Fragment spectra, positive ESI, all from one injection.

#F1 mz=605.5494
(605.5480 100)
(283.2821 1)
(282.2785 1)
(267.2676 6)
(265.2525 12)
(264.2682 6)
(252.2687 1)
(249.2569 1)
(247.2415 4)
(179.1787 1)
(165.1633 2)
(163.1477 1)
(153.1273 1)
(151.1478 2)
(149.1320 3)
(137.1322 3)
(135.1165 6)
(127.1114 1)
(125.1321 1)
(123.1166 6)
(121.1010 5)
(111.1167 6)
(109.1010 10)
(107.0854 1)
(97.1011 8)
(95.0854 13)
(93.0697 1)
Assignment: Fragments: 265.2525 C18H33O+, 123.1166 C9H15+, 111.1167 C8H15+, 109.1010 C8H13+, 97.1011 C7H13+, 95.0854 C7H11+. C39H73O4+; most likely C39H74O5 as [M+H-H2O]+. No structure assigned. Likely class: Glycerolipids. Estimated probability 0.94. Elutes at 59.8 min.

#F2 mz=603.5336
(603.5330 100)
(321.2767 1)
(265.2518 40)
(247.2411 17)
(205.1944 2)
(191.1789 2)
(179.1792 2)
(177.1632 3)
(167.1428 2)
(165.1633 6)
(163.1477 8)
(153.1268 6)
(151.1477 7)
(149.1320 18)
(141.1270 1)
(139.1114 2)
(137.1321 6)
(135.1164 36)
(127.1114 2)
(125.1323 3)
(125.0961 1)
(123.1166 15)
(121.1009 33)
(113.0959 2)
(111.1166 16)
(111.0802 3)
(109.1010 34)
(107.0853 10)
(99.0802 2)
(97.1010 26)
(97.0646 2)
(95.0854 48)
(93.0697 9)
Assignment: Assigned ions: 265.2518 C18H33O+, 135.1164 C10H15+, 95.0854 C7H11+. C39H71O4+; most likely C39H72O5 as [M+H-H2O]+. No structure assigned. Likely class: Glycerolipids. Estimated probability 0.96. Elutes at 56.6 min.

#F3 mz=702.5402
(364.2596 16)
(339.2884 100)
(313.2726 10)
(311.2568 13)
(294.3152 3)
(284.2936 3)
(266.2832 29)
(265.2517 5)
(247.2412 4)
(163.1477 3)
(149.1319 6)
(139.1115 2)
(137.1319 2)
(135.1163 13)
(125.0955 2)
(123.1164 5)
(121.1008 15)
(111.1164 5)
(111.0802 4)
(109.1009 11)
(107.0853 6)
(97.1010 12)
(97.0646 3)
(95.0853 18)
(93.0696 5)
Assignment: Peaks explained: 339.2884 C21H39O3+, 266.2832 C18H36N+. C39H77NO7P+; most likely C39H76NO7P as [M+H]+. No structure assigned. Likely class: Glycerophospholipids. Estimated probability 0.97. Elutes at 58.7 min.

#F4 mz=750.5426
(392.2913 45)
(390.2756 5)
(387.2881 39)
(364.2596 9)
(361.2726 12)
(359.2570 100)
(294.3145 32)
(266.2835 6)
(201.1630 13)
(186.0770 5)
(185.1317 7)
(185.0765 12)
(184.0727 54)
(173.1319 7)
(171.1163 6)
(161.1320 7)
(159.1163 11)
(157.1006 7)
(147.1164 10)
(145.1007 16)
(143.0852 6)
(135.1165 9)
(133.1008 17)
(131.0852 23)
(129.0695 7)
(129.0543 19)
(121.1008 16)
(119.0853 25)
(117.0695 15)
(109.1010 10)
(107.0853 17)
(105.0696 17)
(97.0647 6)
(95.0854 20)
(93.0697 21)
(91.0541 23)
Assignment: Fragments: 387.2881 C25H39O3+, 359.2570 C23H35O3+, 294.3145 C20H40N+, 184.0727 C5H15NO4P+, 119.0853 C9H11+, 91.0541 C7H7+. Ion formula C43H77NO7P+; adduct and structure open. Likely class: Glycerophospholipids. Estimated probability 1.00. Elutes at 56.8 min.

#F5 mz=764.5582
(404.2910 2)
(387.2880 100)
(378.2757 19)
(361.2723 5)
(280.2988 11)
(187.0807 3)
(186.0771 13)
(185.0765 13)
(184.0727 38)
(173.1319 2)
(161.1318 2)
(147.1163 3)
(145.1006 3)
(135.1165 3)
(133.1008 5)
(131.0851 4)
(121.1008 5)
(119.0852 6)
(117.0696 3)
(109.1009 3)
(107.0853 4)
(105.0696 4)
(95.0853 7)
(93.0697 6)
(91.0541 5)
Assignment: Main product ions: 387.2880 C25H39O3+, 280.2988 C19H38N+, 186.0771 C8H12NO4+, 184.0727 C5H15NO4P+. Ion formula C44H79NO7P+; adduct and structure open. Likely class: Glycerophospholipids. Estimated probability 1.00. Elutes at 57.2 min.

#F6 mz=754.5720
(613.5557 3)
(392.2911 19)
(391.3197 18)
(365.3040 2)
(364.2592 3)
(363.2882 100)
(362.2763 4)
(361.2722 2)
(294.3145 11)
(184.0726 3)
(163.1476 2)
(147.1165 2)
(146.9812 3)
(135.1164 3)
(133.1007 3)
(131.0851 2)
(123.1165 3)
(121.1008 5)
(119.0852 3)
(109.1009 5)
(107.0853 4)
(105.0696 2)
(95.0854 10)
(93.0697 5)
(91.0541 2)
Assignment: Peaks explained: 391.3197 C25H43O3+, 363.2882 C23H39O3+, 294.3145 C20H40N+, 95.0854 C7H11+. Ion formula C43H81NO7P+; adduct and structure open. Likely class: Glycerophospholipids. Estimated probability 1.00. Elutes at 59.4 min.

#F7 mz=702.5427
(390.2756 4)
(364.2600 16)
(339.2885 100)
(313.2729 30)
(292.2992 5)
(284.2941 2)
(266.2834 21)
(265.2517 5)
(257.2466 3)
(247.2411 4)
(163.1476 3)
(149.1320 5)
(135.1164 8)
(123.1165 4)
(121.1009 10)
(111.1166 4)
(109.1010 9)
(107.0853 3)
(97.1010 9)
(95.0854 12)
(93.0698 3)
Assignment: Assigned ions: 339.2885 C21H39O3+, 313.2729 C19H37O3+, 266.2834 C18H36N+. C39H77NO7P+; most likely C39H76NO7P as [M+H]+. No structure assigned. Likely class: Glycerophospholipids. Estimated probability 0.96. Elutes at 57.6 min.

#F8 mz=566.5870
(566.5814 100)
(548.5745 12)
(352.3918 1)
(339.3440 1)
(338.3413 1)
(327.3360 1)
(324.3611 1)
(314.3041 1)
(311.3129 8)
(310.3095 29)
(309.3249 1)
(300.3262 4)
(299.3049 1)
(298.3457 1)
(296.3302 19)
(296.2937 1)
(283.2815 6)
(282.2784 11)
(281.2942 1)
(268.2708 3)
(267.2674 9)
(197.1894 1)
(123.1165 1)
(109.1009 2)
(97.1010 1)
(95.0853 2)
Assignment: C37H76NO2+; most likely C37H75NO2 as [M+H]+. No structure assigned. Estimated probability 0.85. Elutes at 59.8 min.

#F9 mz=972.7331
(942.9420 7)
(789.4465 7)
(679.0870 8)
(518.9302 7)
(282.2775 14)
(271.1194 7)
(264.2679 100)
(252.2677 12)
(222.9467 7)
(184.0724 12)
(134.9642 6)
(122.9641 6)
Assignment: Main product ions: 282.2775 C18H36NO+, 264.2679 C18H34N+, 252.2677 C17H34N+. C54H102NO13+; most likely C54H101NO13 as [M+H]+. No structure assigned. Likely class: Sphingolipids. Estimated probability 0.95. Elutes at 59.8 min.

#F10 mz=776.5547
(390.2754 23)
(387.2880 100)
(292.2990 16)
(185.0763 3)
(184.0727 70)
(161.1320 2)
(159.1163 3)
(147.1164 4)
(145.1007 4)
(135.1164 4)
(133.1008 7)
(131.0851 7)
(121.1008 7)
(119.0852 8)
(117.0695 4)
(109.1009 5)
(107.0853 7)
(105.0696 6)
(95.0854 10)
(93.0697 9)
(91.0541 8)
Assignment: Fragment formulas: 387.2880 C25H39O3+, 292.2990 C20H38N+, 184.0727 C5H15NO4P+. Ion formula C45H79NO7P+; adduct and structure open. Likely class: Glycerophospholipids. Estimated probability 1.00. Elutes at 56.3 min.

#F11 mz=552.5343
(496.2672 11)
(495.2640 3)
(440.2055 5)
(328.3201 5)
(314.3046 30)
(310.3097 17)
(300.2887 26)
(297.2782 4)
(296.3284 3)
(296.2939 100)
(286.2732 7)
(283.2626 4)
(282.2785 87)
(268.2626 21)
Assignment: Fragments: 314.3046 C19H40NO2+, 300.2887 C18H38NO2+, 296.2939 C19H38NO+, 282.2785 C18H36NO+. C35H70NO3+; most likely C35H69NO3 as [M+H]+. No structure assigned. Likely class: Fatty Acyls. Estimated probability 0.93. Elutes at 60.1 min.
Structure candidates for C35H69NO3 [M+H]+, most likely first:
2-(hexadecanoylamino)ethyl heptadecanoate, CCCCCCCCCCCCCCCCC(=O)OCCNC(=O)CCCCCCCCCCCCCCC, p=0.08
N-hexadecanoyl-N-(2-hydroxypropyl)hexadecanamide, CCCCCCCCCCCCCCCC(=O)N(CC(C)O)C(=O)CCCCCCCCCCCCCCC, p=0.05
something else, p=0.87

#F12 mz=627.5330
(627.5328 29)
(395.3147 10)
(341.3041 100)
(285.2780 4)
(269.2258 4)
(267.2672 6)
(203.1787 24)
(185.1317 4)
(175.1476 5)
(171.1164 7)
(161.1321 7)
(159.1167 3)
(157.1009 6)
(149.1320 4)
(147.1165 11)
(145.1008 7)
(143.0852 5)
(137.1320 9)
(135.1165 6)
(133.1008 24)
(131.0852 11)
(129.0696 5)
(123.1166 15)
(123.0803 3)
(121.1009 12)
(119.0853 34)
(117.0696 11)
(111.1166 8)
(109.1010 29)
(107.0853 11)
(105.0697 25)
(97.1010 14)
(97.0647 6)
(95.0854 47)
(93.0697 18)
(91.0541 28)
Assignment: Fragment formulas: 341.3041 C21H41O3+, 119.0853 C9H11+, 95.0854 C7H11+. C41H71O4+; most likely C41H72O5 as [M+H-H2O]+. No structure assigned. Likely class: Glycerolipids. Estimated probability 0.95. Elutes at 56.8 min.

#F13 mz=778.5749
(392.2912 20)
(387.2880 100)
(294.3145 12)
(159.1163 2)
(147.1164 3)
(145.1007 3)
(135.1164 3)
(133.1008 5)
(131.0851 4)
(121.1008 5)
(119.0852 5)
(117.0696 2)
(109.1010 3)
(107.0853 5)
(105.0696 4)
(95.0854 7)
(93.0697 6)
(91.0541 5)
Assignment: Main product ions: 387.2880 C25H39O3+, 294.3145 C20H40N+, 95.0854 C7H11+, 93.0697 C7H9+. Ion formula C45H81NO7P+; adduct and structure open. Likely class: Glycerophospholipids. Estimated probability 1.00. Elutes at 58.7 min.

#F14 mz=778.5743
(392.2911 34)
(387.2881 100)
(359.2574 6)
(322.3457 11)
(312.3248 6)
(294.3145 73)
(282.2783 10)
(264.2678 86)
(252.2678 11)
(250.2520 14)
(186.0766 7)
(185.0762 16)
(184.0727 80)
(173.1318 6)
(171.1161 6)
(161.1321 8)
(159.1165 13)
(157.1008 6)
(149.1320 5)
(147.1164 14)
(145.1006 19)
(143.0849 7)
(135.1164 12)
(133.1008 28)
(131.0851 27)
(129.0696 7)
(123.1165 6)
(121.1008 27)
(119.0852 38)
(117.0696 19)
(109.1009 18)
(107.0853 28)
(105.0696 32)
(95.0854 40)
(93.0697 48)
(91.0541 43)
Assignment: Assigned ions: 387.2881 C25H39O3+, 294.3145 C20H40N+, 264.2678 C18H34N+, 184.0727 C5H15NO4P+. Ion formula C45H81NO7P+; adduct and structure open. Likely class: Glycerophospholipids. Estimated probability 1.00. Elutes at 59.7 min.

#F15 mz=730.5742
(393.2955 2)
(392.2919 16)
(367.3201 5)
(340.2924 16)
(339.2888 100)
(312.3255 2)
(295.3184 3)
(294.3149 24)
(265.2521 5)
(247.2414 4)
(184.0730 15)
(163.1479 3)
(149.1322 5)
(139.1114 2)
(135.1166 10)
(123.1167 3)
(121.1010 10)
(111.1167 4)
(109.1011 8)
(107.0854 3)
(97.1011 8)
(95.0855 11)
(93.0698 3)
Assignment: Ion formula C41H81NO7P+; adduct and structure open. Likely class: Glycerophospholipids. Estimated probability 0.99. Elutes at 60.5 min.

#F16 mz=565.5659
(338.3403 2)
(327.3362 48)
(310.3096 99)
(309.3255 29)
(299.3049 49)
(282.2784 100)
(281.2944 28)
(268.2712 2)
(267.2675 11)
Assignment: Fragment formulas: 327.3362 C20H43N2O+, 310.3096 C20H40NO+, 299.3049 C18H39N2O+, 282.2784 C18H36NO+. C36H73N2O2+; most likely C36H72N2O2 as [M+H]+. No structure assigned. Likely class: Fatty Acyls. Estimated probability 0.99. Elutes at 60.0 min.
Structure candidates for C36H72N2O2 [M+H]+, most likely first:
N-[2-(hexadecanoylamino)ethyl]octadecanamide, CCCCCCCCCCCCCCCCCC(=O)NCCNC(=O)CCCCCCCCCCCCCCC, p=0.53
something else, p=0.47

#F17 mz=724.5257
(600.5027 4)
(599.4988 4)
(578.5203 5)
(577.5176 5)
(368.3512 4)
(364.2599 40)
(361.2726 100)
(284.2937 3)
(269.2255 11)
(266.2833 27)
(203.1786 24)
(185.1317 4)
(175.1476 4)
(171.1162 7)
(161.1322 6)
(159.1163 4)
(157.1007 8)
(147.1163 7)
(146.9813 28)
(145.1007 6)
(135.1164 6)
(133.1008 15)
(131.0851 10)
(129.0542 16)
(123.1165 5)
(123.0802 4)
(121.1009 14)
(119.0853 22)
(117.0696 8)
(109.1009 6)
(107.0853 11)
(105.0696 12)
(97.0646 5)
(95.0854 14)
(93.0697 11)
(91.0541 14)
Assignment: Fragment formulas: 361.2726 C23H37O3+, 266.2833 C18H36N+, 203.1786 C15H23+. Ion formula C41H75NO7P+; adduct and structure open. Likely class: Glycerophospholipids. Estimated probability 1.00. Elutes at 56.3 min.

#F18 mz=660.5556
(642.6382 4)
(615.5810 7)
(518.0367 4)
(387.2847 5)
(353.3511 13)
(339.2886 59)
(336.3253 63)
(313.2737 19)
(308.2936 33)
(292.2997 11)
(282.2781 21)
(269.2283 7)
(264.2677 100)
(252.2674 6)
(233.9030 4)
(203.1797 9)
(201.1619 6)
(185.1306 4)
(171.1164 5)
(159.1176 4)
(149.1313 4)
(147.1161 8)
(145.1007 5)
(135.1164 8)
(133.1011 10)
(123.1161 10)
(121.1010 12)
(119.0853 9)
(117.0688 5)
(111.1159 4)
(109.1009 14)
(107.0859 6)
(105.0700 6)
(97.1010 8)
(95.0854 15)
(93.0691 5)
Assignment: Main product ions: 336.3253 C22H42NO+, 264.2677 C18H34N+. Ion formula C41H74NO5+; adduct and structure open. Likely class: Glycerolipids. Estimated probability 0.98. Elutes at 59.2 min.

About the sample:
Organism: Homo sapiens
Mass spectrometer: LTQ Orbitrap Velos
Treatment: icMERS-CoV infection
Material: primary lung fibroblasts
Method: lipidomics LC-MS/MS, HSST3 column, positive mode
Time: 48 h
Title: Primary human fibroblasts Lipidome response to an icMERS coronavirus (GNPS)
